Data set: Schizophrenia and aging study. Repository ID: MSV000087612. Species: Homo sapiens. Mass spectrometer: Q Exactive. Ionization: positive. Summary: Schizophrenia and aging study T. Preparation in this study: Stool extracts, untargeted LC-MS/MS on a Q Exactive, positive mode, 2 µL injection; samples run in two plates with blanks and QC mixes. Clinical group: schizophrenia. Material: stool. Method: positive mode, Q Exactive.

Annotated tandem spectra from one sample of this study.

Spectrum(SpectrumId=1, PrecMz=268.1039, RtS=22, ChargeState="1+", peakList=[(136.0620,10000,"C5H6N5+ protonated adenine"),(137.0460,4719,"C5H5N4O+ (loss of C5H9NO3)"),(152.0567,547,"C5H6N5O+ (loss of C5H8O3)"),(268.1039,1039,"precursor")])
Call: Adenosine, Nc1ncnc2c1ncn2C1OC(CO)C(O)C1O; C10H13N5O4, [M+H]+. No standard was run.
Ranked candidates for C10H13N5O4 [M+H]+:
  Adenosine, Nc1ncnc2c1ncn2C1OC(CO)C(O)C1O, p=0.92
  something else, p=0.08

Spectrum(SpectrumId=2, PrecMz=230.1021, RtS=22, ChargeState="1+", peakList=[(70.0654,975,"C4H8N+ (loss of C6H8O5)"),(81.0336,5332,"C5H5O+ (loss of C5H11NO4)"),(96.0443,925,"C5H6NO+ (loss of C5H10O4)"),(98.0600,1196,"C5H8NO+ (loss of C5H8O4)"),(100.0757,1132,"C5H10NO+ (loss of C5H6O4)"),(140.0708,1584,"C7H10NO2+ (loss of C3H6O3)"),(152.0708,1168,"C8H10NO2+ (loss of C2H6O3)"),(182.0814,2152,"C9H12NO3+ (loss of CH4O2)"),(212.0918,1620,"C10H14NO4+ (loss of H2O)"),(230.1021,10000,"precursor")])
Call: Composition C10H16NO5+; not identified further.

Spectrum(SpectrumId=3, PrecMz=224.1280, RtS=23, ChargeState="1+", peakList=[(55.0547,1255,"C4H7+ (loss of C8H11NO3)"),(101.0597,2534,"C5H9O2+ (loss of C7H9NO)"),(106.0652,1957,"C7H8N+ (loss of C5H10O3)"),(124.0759,3435,"C7H10NO+ (loss of C5H8O2)"),(155.9748,1273),(178.0863,2549,"C10H12NO2+ (loss of C2H6O)"),(200.9727,740),(206.0812,804),(208.0970,1237,"C11H14NO3+ (loss of CH4)"),(224.1280,10000,"precursor")])
Call: Composition C12H18NO3+; not identified further.

Spectrum(SpectrumId=4, PrecMz=208.0970, RtS=23, ChargeState="1+", peakList=[(55.0547,726,"C4H7+ (loss of C7H7NO3)"),(101.0597,1545,"C5H9O2+ (loss of C6H5NO)"),(109.0760,1748),(114.0914,480),(124.0395,2230,"C6H6NO2+ (loss of C5H8O)"),(150.0550,809,"C8H8NO2+ (loss of C3H6O)"),(162.0913,3376,"C10H12NO+ (loss of CH2O2)"),(190.0864,480,"C11H12NO2+ (loss of H2O)"),(192.1019,469),(208.0969,10000,"precursor")])
Call: Composition C11H14NO3+; not identified further.

Spectrum(SpectrumId=5, PrecMz=186.0763, RtS=24, ChargeState="1+", peakList=[(84.0444,802,"C4H6NO+ (loss of C4H6O3)"),(112.0757,2302,"C6H10NO+ (loss of C2H2O3)"),(140.0708,10000,"C7H10NO2+ (loss of CH2O2)"),(141.0741,861),(170.0812,1292),(186.0763,1160,"precursor")])
Call: Composition C8H12NO4+; not identified further.
Ranked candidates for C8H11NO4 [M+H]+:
  1-(2-oxopropanoyl)pyrrolidine-2-carboxylic acid, CC(=O)C(=O)N1CCCC1C(=O)O, p=0.23
  something else, p=0.77

Spectrum(SpectrumId=6, PrecMz=216.1595, RtS=24, ChargeState="1+", peakList=[(70.0654,839,"C4H8N+ (loss of C7H14O3)"),(84.0808,412,"C5H10N+ (loss of C6H12O3)"),(98.0964,1270,"C6H12N+ (loss of C5H10O3)"),(101.0597,603,"C5H9O2+ (loss of C6H13NO)"),(128.0707,364,"C6H10NO2+ (loss of C5H12O)"),(129.1025,364),(157.0493,364),(170.1174,570,"C9H16NO2+ (loss of C2H6O)"),(198.1491,1937,"C11H20NO2+ (loss of H2O)"),(216.1593,10000,"precursor")])
Call: Composition C11H22NO3+; not identified further.

Spectrum(SpectrumId=7, PrecMz=319.1361, RtS=25, ChargeState="1+", peakList=[(171.0626,407,"C6H12NaO4+ (loss of C6H12O4)"),(172.0663,78),(188.0547,55),(201.0737,963,"C7H14NaO5+ (loss of C5H10O3)"),(202.0774,62),(319.1361,10000,"precursor")])
Call: Likely formula C12H24O8 ([M+Na]+, ion C12H24NaO8+).

Spectrum(SpectrumId=8, PrecMz=314.1806, RtS=27, ChargeState="1+", peakList=[(85.0284,3591,"C4H5O2+"),(87.0440,1300,"C4H7O2+"),(97.0284,2744,"C5H5O2+"),(101.0597,2839,"C5H9O2+"),(113.0597,2732,"C6H9O2+"),(127.0391,968,"C6H7O3+ (loss of C6H21NO5)"),(143.0704,10000,"C7H11O3+ (loss of C5H17NO5)"),(144.0737,1053),(161.0807,1588,"C7H13O4+ (loss of C5H15NO4)"),(185.0811,2639,"C9H13O4+ (loss of C3H15NO4)")])
Call: Likely formula C12H24O8 ([M+NH4]+, ion C12H28NO8+).

Spectrum(SpectrumId=9, PrecMz=217.1546, RtS=28, ChargeState="1+", peakList=[(55.0547,522,"C4H7+ (loss of C6H14N2O3)"),(72.0810,10000,"C4H10N+ (loss of C6H11NO3)"),(80.9480,559),(84.0809,787,"C5H10N+ (loss of C5H11NO3)"),(112.0757,534,"C6H10NO+ (loss of C4H11NO2)"),(129.1024,923,"C6H13N2O+ (loss of C4H8O2)"),(159.0764,511,"C6H11N2O3+ (loss of C4H10)"),(176.9721,685),(186.0916,520),(217.1543,1055,"precursor")])
Call: Likely formula C10H20N2O3 ([M+H]+, ion C10H21N2O3+). Class: Carboxylic acids and derivatives.
Ranked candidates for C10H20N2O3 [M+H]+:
  Valylvaline, CC(C)C(N)C(=O)NC(C(=O)O)C(C)C, p=0.29
  something else, p=0.71

Spectrum(SpectrumId=10, PrecMz=154.0863, RtS=30, ChargeState="1+", peakList=[(72.9373,1602),(97.0284,1088,"C5H5O2+ (loss of C3H7N)"),(113.9638,3879),(126.0551,10000,"C6H8NO2+ (loss of C2H4)"),(127.0584,735),(130.9820,1176),(131.9744,1096),(137.0348,842),(138.0188,1530),(154.0862,2600,"precursor")])
Call: Composition C8H12NO2+; not identified further.

Spectrum(SpectrumId=11, PrecMz=252.1227, RtS=31, ChargeState="1+", peakList=[(55.0547,545,"C4H7+ (loss of C9H11NO4)"),(70.0654,581,"C4H8N+ (loss of C9H10O4)"),(101.0596,1062,"C5H9O2+ (loss of C8H9NO2)"),(152.0707,1299,"C8H10NO2+ (loss of C5H8O2)"),(153.1022,788),(206.0812,964,"C11H12NO3+ (loss of C2H6O)"),(206.1176,595,"C12H16NO2+ (loss of CH2O2)"),(235.1070,724),(236.0914,1804,"C12H14NO4+ (loss of CH4)"),(252.1228,10000,"precursor")])
Call: Composition C13H18NO4+; not identified further.

Spectrum(SpectrumId=12, PrecMz=190.1075, RtS=34, ChargeState="1+", peakList=[(72.0446,1348,"C3H6NO+ (loss of C5H10O3)"),(100.0757,6255,"C5H10NO+ (loss of C3H6O3)"),(101.0597,2495,"C5H9O2+ (loss of C3H7NO2)"),(126.0915,10000,"C7H12NO+ (loss of CH2O2 + H2O)"),(128.0195,1160),(139.9824,1023),(144.1021,6538,"C7H14NO2+ (loss of CH2O2)"),(160.0758,1268),(167.9771,1499),(172.0969,3184,"C8H14NO3+ (loss of H2O)")])
Call: Composition C8H16NO4+; not identified further.

Spectrum(SpectrumId=13, PrecMz=208.1333, RtS=34, ChargeState="1+", peakList=[(55.0547,1469,"C4H7+ (loss of C8H11NO2)"),(59.0495,881,"C3H7O+ (loss of C9H11NO)"),(84.9598,616),(87.0441,1814,"C4H7O2+ (loss of C8H11N)"),(101.0598,2744,"C5H9O2+ (loss of C7H9N)"),(103.0390,1991),(108.0808,5513,"C7H10N+ (loss of C5H8O2)"),(110.0601,964,"C6H8NO+ (loss of C6H10O)"),(184.9696,573),(208.1333,10000,"precursor")])
Call: Composition C12H18NO2+; not identified further.

Spectrum(SpectrumId=14, PrecMz=135.1018, RtS=37, ChargeState="1+", peakList=[(55.9349,649),(59.0496,10000,"C3H7O+ (loss of C3H8O2)"),(91.0542,2429)])
Call: Likely formula C6H14O3 ([M+H]+, ion C6H15O3+). Class: Organooxygen compounds.
Ranked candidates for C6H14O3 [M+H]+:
  Diglyme, COCCOCCOC, p=0.44
  poly(propylene glycol) macromolecule, CC(O)COC(C)CO, p=0.04
  something else, p=0.52

Spectrum(SpectrumId=15, PrecMz=238.1075, RtS=41, ChargeState="1+", peakList=[(89.0597,1434,"C4H9O2+ (loss of C8H7NO2)"),(90.9767,897),(150.0555,1086,"C8H8NO2+ (loss of C4H8O2)"),(152.0821,594),(160.0754,1257,"C10H10NO+ (loss of C2H6O3)"),(192.1022,10000,"C11H14NO2+ (loss of CH2O2)"),(193.1057,935),(193.8727,639),(220.0968,2461,"C12H14NO3+ (loss of H2O)"),(238.1073,3835,"precursor")])
Call: Likely formula C12H15NO4 ([M+H]+, ion C12H16NO4+).

Spectrum(SpectrumId=16, PrecMz=265.1546, RtS=44, ChargeState="1+", peakList=[(55.0547,583,"C4H7+"),(80.9377,220),(96.0442,570,"C5H6NO+ (loss of C9H15NO2)"),(101.0598,467,"C5H9O2+ (loss of C9H12N2O)"),(125.0022,179),(154.1110,168),(165.1022,2109,"C9H13N2O+ (loss of C5H8O2)"),(166.0859,259,"C9H12NO2+ (loss of C5H9NO)"),(166.1057,258),(265.1545,10000,"precursor")])
Call: Composition C14H21N2O3+; not identified further.

Spectrum(SpectrumId=17, PrecMz=216.1228, RtS=44, ChargeState="1+", peakList=[(80.9479,1604),(96.0443,1322,"C5H6NO+ (loss of C5H12O3)"),(121.0649,3699,"C8H9O+ (loss of C2H9NO3)"),(138.0916,5103,"C8H12NO+ (loss of C2H6O3)"),(152.1071,1807,"C9H14NO+ (loss of CH2O2 + H2O)"),(156.0892,1088),(180.1022,833,"C10H14NO2+ (loss of 2 H2O)"),(189.0696,2401),(198.1127,10000,"C10H16NO3+ (loss of H2O)"),(216.1228,1370,"precursor")])
Call: Likely formula C10H17NO4 ([M+H]+, ion C10H18NO4+).

Spectrum(SpectrumId=18, PrecMz=238.0709, RtS=44, ChargeState="1+", peakList=[(89.0597,590),(164.0699,912,"C9H10NO2+ (loss of C2H2O3)"),(192.0657,10000,"C10H10NO3+ (loss of CH2O2)"),(192.1019,1202),(193.0691,1073),(207.1132,609),(220.0968,490),(238.0710,3140,"precursor")])
Call: Likely formula C11H11NO5 ([M+H]+, ion C11H12NO5+).

Spectrum(SpectrumId=19, PrecMz=284.1966, RtS=45, ChargeState="1+", peakList=[(81.0448,1786,"C4H5N2+"),(95.0605,822,"C5H7N2+ (loss of C9H19NO3)"),(107.0604,2053,"C6H7N2+ (loss of C8H19NO3)"),(124.0871,3652,"C6H10N3+ (loss of C8H16O3)"),(125.0711,1805,"C6H9N2O+ (loss of C8H17NO2)"),(142.0976,4309,"C6H12N3O+ (loss of C8H14O2)"),(248.1751,2874,"C14H22N3O+ (loss of 2 H2O)"),(266.1861,7812,"C14H24N3O2+ (loss of H2O)"),(267.1894,1503),(284.1968,10000,"precursor")])
Call: Likely formula C14H25N3O3 ([M+H]+, ion C14H26N3O3+).
Ranked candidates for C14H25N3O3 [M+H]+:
  CCCCCC(O)CC(=O)NC(CO)Cc1cnc[nH]1 (in silico), p=0.07
  CCC(O)CCCCC(=O)NC(CO)Cc1cnc[nH]1 (in silico), p=0.03
  O=C(CCCCCCCO)NC(CO)Cc1cnc[nH]1 (in silico), p=0.03
  something else, p=0.87

Spectrum(SpectrumId=20, PrecMz=230.2114, RtS=50, ChargeState="1+", peakList=[(72.0810,3933,"C4H10N+ (loss of C9H18O2)"),(85.0648,399,"C5H9O+ (loss of C8H19NO)"),(86.0965,4744,"C5H12N+ (loss of C8H16O2)"),(90.0913,2815,"C4H12NO+ (loss of C9H16O)"),(130.1229,4053,"C7H16NO+ (loss of C6H12O)"),(184.0971,282),(185.1647,307),(208.9551,359),(215.0938,316),(230.2113,10000,"precursor")])
Call: Likely formula C13H27NO2 ([M+H]+, ion C13H28NO2+).
Ranked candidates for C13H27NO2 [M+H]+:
  1-(2-hydroxybutyl)-2,2,6,6-tetramethylpiperidin-4-ol, CCC(O)CN1C(C)(C)CC(O)CC1(C)C, p=0.06
  CC(C)(O)CN1C(C)(C)CC(O)CC1(C)C, p=0.04
  something else, p=0.90

Spectrum(SpectrumId=21, PrecMz=258.1700, RtS=52, ChargeState="1+", peakList=[(58.0655,6670,"C3H8N+"),(81.0699,596,"C6H9+ (loss of C7H15NO4)"),(84.0809,729,"C5H10N+ (loss of C8H14O4)"),(84.9597,449),(114.1280,516,"C7H16N+ (loss of C6H8O4)"),(123.1169,2812,"C9H15+ (loss of C4H9NO4)"),(140.1435,610,"C9H18N+ (loss of C4H6O4)"),(152.0568,1475),(234.9614,551),(258.1699,10000,"precursor")])
Call: Likely formula C13H23NO4 ([M+H]+, ion C13H24NO4+).
Ranked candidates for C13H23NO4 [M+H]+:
  4-oxo-4-(2,2,6,6-tetramethylpiperidin-4-yl)oxybutanoic acid, CC1(C)CC(OC(=O)CCC(=O)O)CC(C)(C)N1, p=0.39
  COC(=O)CC(=O)OC1CC(C)(C)NC(C)(C)C1, p=0.07
  something else, p=0.54

Spectrum(SpectrumId=22, PrecMz=209.1285, RtS=55, ChargeState="1+", peakList=[(87.0442,933,"C4H7O2+ (loss of C7H10N2)"),(96.0443,10000,"C5H6NO+ (loss of C6H11NO)"),(149.0596,1420,"C9H9O2+ (loss of C2H8N2)"),(151.0392,1343),(154.0720,1372),(164.0706,1150,"C9H10NO2+ (loss of C2H7N)"),(181.0598,1109),(182.0677,2820),(192.1023,1917,"C11H14NO2+ (loss of NH3)"),(209.1285,9575,"precursor")])
Call: Composition C11H17N2O2+; not identified further.

Spectrum(SpectrumId=23, PrecMz=217.1337, RtS=59, ChargeState="1+", peakList=[(80.9480,2407),(114.0553,916),(142.0502,1132),(174.0915,1212,"C11H12NO+ (loss of C2H5N)"),(176.1074,1234,"C11H14NO+ (loss of C2H3N)"),(176.9723,1639),(186.0917,5908,"C12H12NO+ (loss of CH5N)"),(188.1074,5376,"C12H14NO+ (loss of CH3N)"),(198.1130,935),(217.1335,10000,"precursor")])
Call: Likely formula C13H16N2O ([M+H]+, ion C13H17N2O+).
Ranked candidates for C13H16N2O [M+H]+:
  CC1c2c(O)ccc3[nH]cc(c23)CCN1C, p=0.33
  COc1ccc2[nH]cc3c2c1CN(C)CC3 (in silico), p=0.04
  something else, p=0.63

Spectrum(SpectrumId=24, PrecMz=231.1702, RtS=66, ChargeState="1+", peakList=[(72.0811,10000,"C4H10N+ (loss of C7H13NO3)"),(84.9597,525),(132.1019,740,"C6H14NO2+ (loss of C5H9NO)"),(140.1074,626,"C8H14NO+ (loss of C3H9NO2)"),(158.1176,1074,"C8H16NO2+ (loss of C3H7NO)"),(168.1023,498,"C9H14NO2+ (loss of C2H9NO)"),(186.1125,436,"C9H16NO3+ (loss of C2H7N)"),(192.9115,559),(208.9548,645),(231.1708,516,"precursor")])
Call: Likely formula C11H22N2O3 ([M+H]+, ion C11H23N2O3+).
Ranked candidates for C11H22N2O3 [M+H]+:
  Valylleucine, CC(C)CC(NC(=O)C(N)C(C)C)C(=O)O, p=0.08
  ValylIsoleucine, CCC(C)C(NC(=O)C(N)C(C)C)C(=O)O, p=0.05
  something else, p=0.87

Spectrum(SpectrumId=25, PrecMz=211.0827, RtS=82, ChargeState="1+", peakList=[(62.0604,399,"C2H8NO+ (loss of C6H3N3O2)"),(80.9479,383),(83.0217,348),(96.0443,1481,"C5H6NO+ (loss of C3H5N3O2)"),(105.0337,325),(126.0665,977,"C5H8N3O+ (loss of C3H3NO2)"),(149.0598,746),(154.0611,3130,"C6H8N3O2+ (loss of C2H3NO)"),(196.0596,560,"C7H8N4O3+•"),(211.0828,10000,"precursor")])
Call: Likely formula C8H10N4O3 ([M+H]+, ion C8H11N4O3+).
Ranked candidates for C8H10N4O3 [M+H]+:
  1,3,7-trimethyluric acid, Cn1c(=O)c2c(nc(O)n2C)n(C)c1=O, p=0.39
  1,7,9-trimethyl-3H-purine-2,6,8-trione, Cn1c(=O)[nH]c2c(c1=O)n(C)c(=O)n2C, p=0.12
  1,3,9-trimethyluric acid, Cn1c(=O)c2[nH]c(=O)n(C)c2n(C)c1=O, p=0.10
  something else, p=0.39

Spectrum(SpectrumId=26, PrecMz=210.1126, RtS=93, ChargeState="1+", peakList=[(60.0813,526,"C3H10N+ (loss of C8H6O3)"),(96.0443,3130,"C5H6NO+ (loss of C6H10O2)"),(105.0335,969,"C7H5O+ (loss of C4H11NO2)"),(126.0665,661),(136.0760,817,"C8H10NO+ (loss of C3H6O2)"),(149.0599,1523,"C9H9O2+ (loss of C2H7NO)"),(151.0390,678,"C8H7O3+ (loss of C3H9N)"),(182.0809,570,"C9H12NO3+ (loss of C2H4)"),(192.1024,784,"C11H14NO2+ (loss of H2O)"),(210.1127,10000,"precursor")])
Call: Composition C11H16NO3+; not identified further.

Spectrum(SpectrumId=27, PrecMz=232.0966, RtS=94, ChargeState="1+", peakList=[(102.0549,4946,"C4H8NO2+ (loss of C9H6O)"),(140.1871,305),(146.0602,1104,"C9H8NO+ (loss of C4H6O2)"),(164.9303,352),(170.1175,293),(188.0709,4385,"C11H10NO2+ (loss of C2H4O)"),(189.0735,341),(208.9553,443),(227.9397,269),(232.0966,10000,"precursor")])
Call: Composition C13H14NO3+; not identified further.

Spectrum(SpectrumId=28, PrecMz=295.1651, RtS=120, ChargeState="1+", peakList=[(72.0810,1459,"C4H10N+"),(80.9479,1136),(89.0596,1082),(90.9766,3657),(96.0443,2822,"C5H6NO+ (loss of C10H17NO3)"),(103.0390,1223,"C4H7O3+ (loss of C11H16N2O)"),(116.0707,1260,"C5H10NO2+ (loss of C10H13NO2)"),(136.0759,10000,"C8H10NO+ (loss of C7H13NO3)"),(137.0791,903),(295.1647,5493,"precursor")])
Call: Likely formula C15H22N2O4 ([M+H]+, ion C15H23N2O4+).

Spectrum(SpectrumId=29, PrecMz=316.2116, RtS=124, ChargeState="1+", peakList=[(62.0604,559,"C2H8NO+"),(81.0699,510,"C6H9+"),(102.0913,10000,"C5H12NO+"),(103.0946,544),(123.1169,2029,"C9H15+ (loss of C7H15NO5)"),(316.2115,4590,"precursor")])
Call: Likely formula C16H29NO5 ([M+H]+, ion C16H30NO5+).
Ranked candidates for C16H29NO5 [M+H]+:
  COC(=O)CCC(=O)OCCN1C(C)(C)CC(O)CC1(C)C, p=0.11
  CC1(C)CC(OC(=O)CCCC(=O)O)CC(C)(C)N1CCO (in silico), p=0.03
  COC(=O)CCC(=O)OC1CC(C)(C)N(CCO)C(C)(C)C1 (in silico), p=0.03
  something else, p=0.83

Spectrum(SpectrumId=30, PrecMz=211.1078, RtS=125, ChargeState="1+", peakList=[(81.0336,3003,"C5H5O+ (loss of C5H10N2O2)"),(142.0500,1809,"C6H8NO3+ (loss of C4H7N)"),(150.0914,10000,"C9H12NO+ (loss of CH3NO2)"),(165.1022,1997,"C9H13N2O+ (loss of CH2O2)"),(168.1020,3989,"C9H14NO2+ (loss of HNCO)"),(176.0709,3499,"C10H10NO2+ (loss of H2O + NH3)"),(193.0975,1814,"C10H13N2O2+ (loss of H2O)"),(194.0813,2507,"C10H12NO3+ (loss of NH3)"),(194.1293,3271),(211.1079,1840,"precursor")])
Call: Likely formula C10H14N2O3 ([M+H]+, ion C10H15N2O3+).

Spectrum(SpectrumId=31, PrecMz=272.1855, RtS=132, ChargeState="1+", peakList=[(58.0656,10000,"C3H8N+"),(81.0700,820,"C6H9+ (loss of C8H17NO4)"),(84.0808,710,"C5H10N+ (loss of C9H16O4)"),(84.9596,439),(90.9766,889),(115.0390,822,"C5H7O3+ (loss of C9H19NO)"),(123.1169,2147,"C9H15+ (loss of C5H11NO4)"),(140.1436,740,"C9H18N+ (loss of C5H8O4)"),(192.9108,634),(272.1855,9316,"precursor")])
Call: Likely formula C14H25NO4 ([M+H]+, ion C14H26NO4+). Class: Fatty Acyls.
Ranked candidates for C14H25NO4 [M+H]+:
  COC(=O)CCC(=O)OC1CC(C)(C)NC(C)(C)C1, p=0.25
  CC1(C)CC(OC(=O)CCCC(=O)O)CC(C)(C)N1, p=0.23
  CC(CC(=O)OC1CC(C)(C)NC(C)(C)C1)C(=O)O, p=0.04
  something else, p=0.48

Spectrum(SpectrumId=32, PrecMz=243.1338, RtS=132, ChargeState="1+", peakList=[(84.0444,5732,"C4H6NO+ (loss of C7H13NO3)"),(86.0964,10000,"C5H12N+ (loss of C6H7NO4)"),(87.0998,654),(102.0913,684),(129.0659,2991,"C5H9N2O2+ (loss of C6H10O2)"),(132.1021,4802,"C6H14NO2+ (loss of C5H5NO2)"),(196.1081,811),(197.1287,5938,"C10H17N2O2+ (loss of CH2O2)"),(198.1324,745),(243.1332,844,"precursor")])
Call: Level 3: related to the [M+H]+ ion of Pyroglutamylvaline, CC(C)C(NC(=O)C1CCC(=O)N1)C(=O)O, with +CH2 (+14.0157 Da). Formula C11H18N2O4, [M+H]+. Reads as one more CH2 (methylated form or homolog). The scaffold is a hypothesis.

Spectrum(SpectrumId=33, PrecMz=327.2015, RtS=134, ChargeState="1+", peakList=[(70.0654,687),(87.0441,651,"C4H7O2+"),(89.0597,10000,"C4H9O2+"),(94.1005,502),(99.0441,1151,"C5H7O2+"),(100.8696,584),(124.9981,511),(133.0862,5684,"C6H13O3+ (loss of C8H18O5)"),(185.9350,580),(264.8732,1483)])
Call: heptaethylene glycol, OCCOCCOCCOCCOCCOCCOCCO; C14H30O8, [M+H]+. No standard was run.
Ranked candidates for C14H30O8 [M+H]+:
  heptaethylene glycol, OCCOCCOCCOCCOCCOCCOCCO, p=0.96
  something else, p=0.04

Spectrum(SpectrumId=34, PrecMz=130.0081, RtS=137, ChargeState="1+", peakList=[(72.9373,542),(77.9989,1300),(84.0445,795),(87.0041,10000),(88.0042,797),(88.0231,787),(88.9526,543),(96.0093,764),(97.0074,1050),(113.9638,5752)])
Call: Unassigned.

Spectrum(SpectrumId=35, PrecMz=228.1228, RtS=139, ChargeState="1+", peakList=[(122.0602,964,"C7H8NO+ (loss of C4H10O3)"),(136.0759,2368,"C8H10NO+ (loss of C3H8O3)"),(137.0600,1126,"C8H9O2+ (loss of C3H9NO2)"),(163.9401,1084),(164.0703,3694,"C9H10NO2+ (loss of C2H8O2)"),(165.0547,1821,"C9H9O3+ (loss of C2H9NO)"),(182.0814,10000,"C9H12NO3+ (loss of C2H6O)"),(183.0847,1270),(210.1127,961,"C11H16NO3+ (loss of H2O)"),(228.1226,2328,"precursor")])
Call: Likely formula C11H17NO4 ([M+H]+, ion C11H18NO4+).

Spectrum(SpectrumId=36, PrecMz=330.2272, RtS=142, ChargeState="1+", peakList=[(81.0700,1022,"C6H9+"),(84.0808,635,"C5H10N+"),(90.0913,1317,"C4H12NO+"),(123.1169,3430,"C9H15+"),(130.1228,10000,"C7H16NO+"),(131.1261,693),(330.2273,5034,"precursor")])
Call: Likely formula C17H31NO5 ([M+H]+, ion C17H32NO5+).

Spectrum(SpectrumId=37, PrecMz=188.1284, RtS=144, ChargeState="1+", peakList=[(71.0493,5376,"C4H7O+ (loss of C5H11NO2)"),(93.0698,3586,"C7H9+ (loss of C2H9NO3)"),(107.0855,2659,"C8H11+ (loss of CH7NO3)"),(110.0965,2430),(111.0805,10000,"C7H11O+ (loss of C2H7NO2)"),(123.1169,2529),(125.0962,9414,"C8H13O+ (loss of CH5NO2)"),(138.0917,4553),(153.0909,5112,"C9H13O2+ (loss of H2O + NH3)"),(170.1177,4082,"C9H16NO2+ (loss of H2O)")])
Call: Composition C9H18NO3+; not identified further.

Spectrum(SpectrumId=38, PrecMz=472.2749, RtS=149, ChargeState="1+", peakList=[(69.0338,2225,"C4H5O+"),(83.0492,1749,"C5H7O+"),(87.0440,4885,"C4H7O2+"),(89.0597,10000,"C4H9O2+"),(99.0440,4316,"C5H7O2+"),(111.0441,3076,"C6H7O2+"),(125.0598,1537,"C7H9O2+"),(133.0861,5171,"C6H13O3+"),(155.0702,2278,"C8H11O3+"),(455.2484,1797,"C20H39O11+ (loss of NH3)")])
Call: Likely formula C20H38O11 ([M+NH4]+, ion C20H42NO11+).
Ranked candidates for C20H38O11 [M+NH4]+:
  OCCOCCOCCOCCOC1COC2C(OCCOCCOCCO)COC12 (in silico), p=0.12
  OCCOCCOCCOCCOC=COC=COCCOCCOCCOCCO (in silico), p=0.03
  something else, p=0.85
